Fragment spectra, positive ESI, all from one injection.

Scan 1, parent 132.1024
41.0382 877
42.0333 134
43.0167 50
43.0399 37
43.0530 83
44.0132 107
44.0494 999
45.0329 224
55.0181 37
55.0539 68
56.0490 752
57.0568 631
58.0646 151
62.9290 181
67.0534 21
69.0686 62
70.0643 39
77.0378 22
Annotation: Ion C6H14NO2+, likely [M+H]+ of C6H13NO2; structure open. Observed at 12.5 min.
Fragment ions: 41.0382 C3H5+ loss of C3H9NO2 | 42.0333 C2H4N+ loss of C4H10O2 | 44.0132 CH2NO+ loss of C5H12O | 44.0494 C2H6N+ loss of C4H8O2 | 45.0329 C2H5O+ loss of C4H9NO | 55.0539 C4H7+ loss of C2H7NO2 | 56.0490 C3H6N+ loss of C3H8O2 | 58.0646 C3H8N+ loss of C3H6O2
Possible structures for C6H13NO2 [M+H]+ (probability): Leucine, CC(C)CC(N)C(=O)O (40%) | Isoleucine, CCC(C)C(N)C(=O)O (20%) | not listed (40%)

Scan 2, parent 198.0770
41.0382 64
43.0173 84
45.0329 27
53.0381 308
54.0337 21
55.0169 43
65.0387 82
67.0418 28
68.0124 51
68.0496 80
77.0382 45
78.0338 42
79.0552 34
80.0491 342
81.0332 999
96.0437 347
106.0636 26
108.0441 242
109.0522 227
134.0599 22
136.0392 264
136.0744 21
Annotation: Composition C9H12NO4+; not identified further. Observed at 12.6 min.
Fragment ions: 41.0382 C3H5+ | 43.0173 C2H3O+ | 53.0381 C4H5+ | 55.0169 C3H3O+ | 65.0387 C5H5+ | 68.0124 C3H2NO+ | 68.0496 C4H6N+ | 77.0382 C6H5+ | 78.0338 C5H4N+ | 80.0491 C5H6N+ | 81.0332 C5H5O+ | 96.0437 C5H6NO+ | 108.0441 C6H6NO+ loss of C3H6O3 | 109.0522 C6H7NO+• | 136.0392 C7H6NO2+ loss of C2H6O2
Possible structures for C9H11NO4 [M+H]+ (probability): alapyridaine, CC(C(=O)[O-])[n+]1cc(O)ccc1CO (13%) | CC(O)C(C(=O)O)n1ccc(=O)cc1 (in silico) (4%) | not listed (83%)

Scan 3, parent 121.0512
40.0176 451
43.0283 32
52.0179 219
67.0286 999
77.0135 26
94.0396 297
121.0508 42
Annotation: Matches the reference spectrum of Purine. Formula C5H4N4, ion [M+H]+, structure c1ncc2nc[nH]c2n1. Observed at 12.3 min.
Fragment ions: 40.0176 C2H2N+ loss of C3H3N3 | 52.0179 C3H2N+ loss of C2H3N3 | 67.0286 C3H3N2+ loss of C2H2N2 | 94.0396 C4H4N3+ loss of HCN | 121.0508 precursor

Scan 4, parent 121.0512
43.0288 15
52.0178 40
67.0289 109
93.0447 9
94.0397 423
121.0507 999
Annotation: [M+H]+, C5H4N4, c1ncc2nc[nH]c2n1, Purine [level 2]. Observed at 12.9 min.
Fragment ions: 52.0178 C3H2N+ loss of C2H3N3 | 67.0289 C3H3N2+ loss of C2H2N2 | 94.0397 C4H4N3+ loss of HCN | 121.0507 precursor

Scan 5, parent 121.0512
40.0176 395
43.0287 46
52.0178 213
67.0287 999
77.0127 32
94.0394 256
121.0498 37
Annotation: Level 2: Purine | C5H4N4 | [M+H]+ | c1ncc2nc[nH]c2n1. Observed at 12.9 min.
Fragment ions: 40.0176 C2H2N+ loss of C3H3N3 | 52.0178 C3H2N+ loss of C2H3N3 | 67.0287 C3H3N2+ loss of C2H2N2 | 94.0394 C4H4N3+ loss of HCN | 121.0498 precursor

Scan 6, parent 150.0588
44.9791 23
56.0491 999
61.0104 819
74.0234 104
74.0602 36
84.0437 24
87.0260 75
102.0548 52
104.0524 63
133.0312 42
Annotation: C5H11NO2S, seen as [M+H]+. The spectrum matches Methionine, CSCCC(N)C(=O)O (MSI level 2). Observed at 12.8 min.
Fragment ions: 56.0491 C3H6N+ loss of C2H6O2S | 61.0104 C2H5S+ loss of C3H7NO2 | 74.0234 C2H4NO2+ loss of C3H8S | 74.0602 C3H8NO+ loss of C2H4OS | 84.0437 C4H6NO+ loss of CH6OS | 87.0260 C4H7S+ loss of CH5NO2 | 102.0548 C4H8NO2+ loss of CH4S | 104.0524 C4H10NS+ loss of CH2O2 | 133.0312 C5H9O2S+ loss of NH3

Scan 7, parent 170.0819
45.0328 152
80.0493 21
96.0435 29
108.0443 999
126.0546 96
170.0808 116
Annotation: Composition C8H12NO3+; not identified further. Class: Pyridines and derivatives. Observed at 12.8 min.
Fragment ions: 45.0328 C2H5O+ | 108.0443 C6H6NO+ loss of C2H6O2 | 126.0546 C6H8NO2+ loss of C2H4O | 170.0808 precursor

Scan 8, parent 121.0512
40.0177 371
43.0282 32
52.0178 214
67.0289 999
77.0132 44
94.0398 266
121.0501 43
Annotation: Putatively Purine (C5H4N4, [M+H]+): c1ncc2nc[nH]c2n1. Observed at 12.9 min.
Fragment ions: 40.0177 C2H2N+ loss of C3H3N3 | 52.0178 C3H2N+ loss of C2H3N3 | 67.0289 C3H3N2+ loss of C2H2N2 | 94.0398 C4H4N3+ loss of HCN | 121.0501 precursor

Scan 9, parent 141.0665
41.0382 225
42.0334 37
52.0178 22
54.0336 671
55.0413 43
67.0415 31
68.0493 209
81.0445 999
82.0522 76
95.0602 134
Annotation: Ion C6H9N2O2+, likely [M+H]+ of C6H8N2O2; structure open. Observed at 12.4 min.
Fragment ions: 41.0382 C3H5+ | 54.0336 C3H4N+ loss of C3H5NO2 | 68.0493 C4H6N+ loss of C2H3NO2 | 81.0445 C4H5N2+ loss of C2H4O2 | 95.0602 C5H7N2+ loss of CH2O2
Possible structures for C6H8N2O2 [M+H]+ (probability): imidazole propionate, O=C(O)CCc1c[nH]cn1 (39%) | O=C(O)CC1C=CNC=N1 (in silico) (5%) | 2-(1,2-dihydropyrazin-2-yl)acetic acid, O=C(O)CC1C=NC=CN1 (4%) | not listed (52%)

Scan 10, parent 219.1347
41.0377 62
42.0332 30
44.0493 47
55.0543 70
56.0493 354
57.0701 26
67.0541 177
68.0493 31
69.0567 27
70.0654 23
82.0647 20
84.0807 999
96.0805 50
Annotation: Ion C9H19N2O4+, likely [M+H]+ of C9H18N2O4; structure open. Class: Carboxylic acids and derivatives. Observed at 13.0 min.
Fragment ions: 41.0377 C3H5+ | 44.0493 C2H6N+ | 55.0543 C4H7+ | 56.0493 C3H6N+ | 67.0541 C5H7+ | 84.0807 C5H10N+ | 96.0805 C6H10N+

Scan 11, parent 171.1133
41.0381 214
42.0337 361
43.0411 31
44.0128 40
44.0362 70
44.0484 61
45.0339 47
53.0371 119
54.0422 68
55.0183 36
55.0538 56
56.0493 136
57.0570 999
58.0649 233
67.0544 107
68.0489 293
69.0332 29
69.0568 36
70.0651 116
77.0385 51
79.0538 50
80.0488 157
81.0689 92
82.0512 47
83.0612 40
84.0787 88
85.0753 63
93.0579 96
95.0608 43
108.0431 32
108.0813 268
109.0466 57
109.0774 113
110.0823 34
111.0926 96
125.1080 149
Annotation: Ion C8H15N2O2+, likely [M+H]+ of C8H14N2O2; structure open. Observed at 12.7 min.
Fragment ions: 41.0381 C3H5+ | 42.0337 C2H4N+ | 44.0484 C2H6N+ | 45.0339 C2H5O+ | 55.0538 C4H7+ | 56.0493 C3H6N+ | 58.0649 C3H8N+ | 67.0544 C5H7+ | 68.0489 C4H6N+ | 70.0651 C4H8N+ | 77.0385 C6H5+ loss of C2H10N2O2 | 79.0538 C6H7+ loss of C2H8N2O2 | 80.0488 C5H6N+ loss of C3H9NO2 | 81.0689 C6H9+ loss of C2H6N2O2 | 85.0753 C4H9N2+ loss of C4H6O2 | 95.0608 C5H7N2+ loss of C3H8O2 | 108.0813 C7H10N+ loss of CH5NO2 | 125.1080 C7H13N2+ loss of CH2O2

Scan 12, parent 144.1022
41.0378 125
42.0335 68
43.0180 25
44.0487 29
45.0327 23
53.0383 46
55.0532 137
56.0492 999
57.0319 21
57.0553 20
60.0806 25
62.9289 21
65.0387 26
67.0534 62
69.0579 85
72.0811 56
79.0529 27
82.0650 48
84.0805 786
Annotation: Composition C7H14NO2+; not identified further. Observed at 12.7 min.
Fragment ions: 41.0378 C3H5+ | 42.0335 C2H4N+ | 53.0383 C4H5+ loss of C3H9NO2 | 55.0532 C4H7+ loss of C3H7NO2 | 56.0492 C3H6N+ loss of C4H8O2 | 67.0534 C5H7+ loss of C2H7NO2 | 72.0811 C4H10N+ loss of C3H4O2 | 82.0650 C5H8N+ loss of C2H6O2 | 84.0805 C5H10N+ loss of C2H4O2

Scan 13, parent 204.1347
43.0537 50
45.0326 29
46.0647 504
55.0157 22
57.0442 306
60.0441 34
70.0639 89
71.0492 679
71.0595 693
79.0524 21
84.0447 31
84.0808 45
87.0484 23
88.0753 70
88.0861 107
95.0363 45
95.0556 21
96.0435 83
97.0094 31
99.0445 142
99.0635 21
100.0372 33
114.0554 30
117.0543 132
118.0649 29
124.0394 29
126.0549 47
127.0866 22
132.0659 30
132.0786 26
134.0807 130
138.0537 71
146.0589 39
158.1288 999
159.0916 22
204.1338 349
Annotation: Ion C8H18N3O3+, likely [M+H]+ of C8H17N3O3; structure open. Observed at 13.1 min.
Fragment ions: 43.0537 C3H7+ | 46.0647 C2H8N+ | 57.0442 C2H5N2+ | 71.0492 C4H7O+ | 71.0595 C3H7N2+ | 84.0808 C5H10N+ | 88.0753 C4H10NO+ | 88.0861 C3H10N3+ | 96.0435 C5H6NO+ | 99.0445 C5H7O2+ | 117.0543 C5H9O3+ loss of C3H9N3 | 126.0549 C6H8NO2+ loss of C2H10N2O | 134.0807 C5H12NO3+ loss of C3H6N2 | 158.1288 C7H16N3O+ loss of CH2O2 | 204.1338 precursor

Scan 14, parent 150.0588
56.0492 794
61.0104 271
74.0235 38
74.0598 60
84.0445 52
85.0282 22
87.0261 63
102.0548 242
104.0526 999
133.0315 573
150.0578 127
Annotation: Methionine, C5H11NO2S, [M+H]+, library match (level 2). SMILES CSCCC(N)C(=O)O. Observed at 12.8 min.
Fragment ions: 56.0492 C3H6N+ loss of C2H6O2S | 61.0104 C2H5S+ loss of C3H7NO2 | 74.0235 C2H4NO2+ loss of C3H8S | 74.0598 C3H8NO+ loss of C2H4OS | 84.0445 C4H6NO+ loss of CH6OS | 85.0282 C4H5O2+ loss of CH7NS | 87.0261 C4H7S+ loss of CH5NO2 | 102.0548 C4H8NO2+ loss of CH4S | 104.0526 C4H10NS+ loss of CH2O2 | 133.0315 C5H9O2S+ loss of NH3 | 150.0578 precursor

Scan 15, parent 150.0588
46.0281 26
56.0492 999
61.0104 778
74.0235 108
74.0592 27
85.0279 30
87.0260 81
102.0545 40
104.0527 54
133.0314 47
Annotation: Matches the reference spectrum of Methionine. Formula C5H11NO2S, ion [M+H]+, structure CSCCC(N)C(=O)O. Observed at 12.7 min.
Fragment ions: 56.0492 C3H6N+ loss of C2H6O2S | 61.0104 C2H5S+ loss of C3H7NO2 | 74.0235 C2H4NO2+ loss of C3H8S | 74.0592 C3H8NO+ loss of C2H4OS | 85.0279 C4H5O2+ loss of CH7NS | 87.0260 C4H7S+ loss of CH5NO2 | 102.0545 C4H8NO2+ loss of CH4S | 104.0527 C4H10NS+ loss of CH2O2 | 133.0314 C5H9O2S+ loss of NH3

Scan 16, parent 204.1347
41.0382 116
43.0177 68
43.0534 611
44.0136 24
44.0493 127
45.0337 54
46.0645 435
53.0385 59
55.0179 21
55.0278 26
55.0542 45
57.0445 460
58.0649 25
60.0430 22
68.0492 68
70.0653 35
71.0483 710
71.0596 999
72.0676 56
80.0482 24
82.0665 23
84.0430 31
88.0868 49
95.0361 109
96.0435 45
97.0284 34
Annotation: Ion C8H18N3O3+, likely [M+H]+ of C8H17N3O3; structure open. Class: Carboxylic acids and derivatives. Observed at 13.1 min.
Fragment ions: 41.0382 C3H5+ | 43.0177 C2H3O+ | 43.0534 C3H7+ | 44.0493 C2H6N+ | 45.0337 C2H5O+ | 46.0645 C2H8N+ | 53.0385 C4H5+ | 55.0542 C4H7+ | 57.0445 C2H5N2+ | 68.0492 C4H6N+ | 71.0483 C4H7O+ | 71.0596 C3H7N2+ | 88.0868 C3H10N3+ | 95.0361 C5H5NO+• | 96.0435 C5H6NO+

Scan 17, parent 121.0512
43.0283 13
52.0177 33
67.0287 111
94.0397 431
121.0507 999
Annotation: Purine, C5H4N4, [M+H]+, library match (level 2). SMILES n1cncc2nc[nH]c12. Observed at 12.9 min.
Fragment ions: 52.0177 C3H2N+ loss of C2H3N3 | 67.0287 C3H3N2+ loss of C2H2N2 | 94.0397 C4H4N3+ loss of HCN | 121.0507 precursor

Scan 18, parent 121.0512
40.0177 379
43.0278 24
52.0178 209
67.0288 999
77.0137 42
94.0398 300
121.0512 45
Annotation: [M+H]+ of Purine (C5H4N4); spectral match. c1ncc2nc[nH]c2n1. Observed at 12.4 min.
Fragment ions: 40.0177 C2H2N+ loss of C3H3N3 | 52.0178 C3H2N+ loss of C2H3N3 | 67.0288 C3H3N2+ loss of C2H2N2 | 94.0398 C4H4N3+ loss of HCN | 121.0512 precursor

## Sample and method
Organism or sample type: Mus musculus
MS platform: Agilent 6545 series quadrupole
This injection: treatment: naive, no treatment; mouse group: A; material: feces; strain: C57BL/6; time: day 0
Project: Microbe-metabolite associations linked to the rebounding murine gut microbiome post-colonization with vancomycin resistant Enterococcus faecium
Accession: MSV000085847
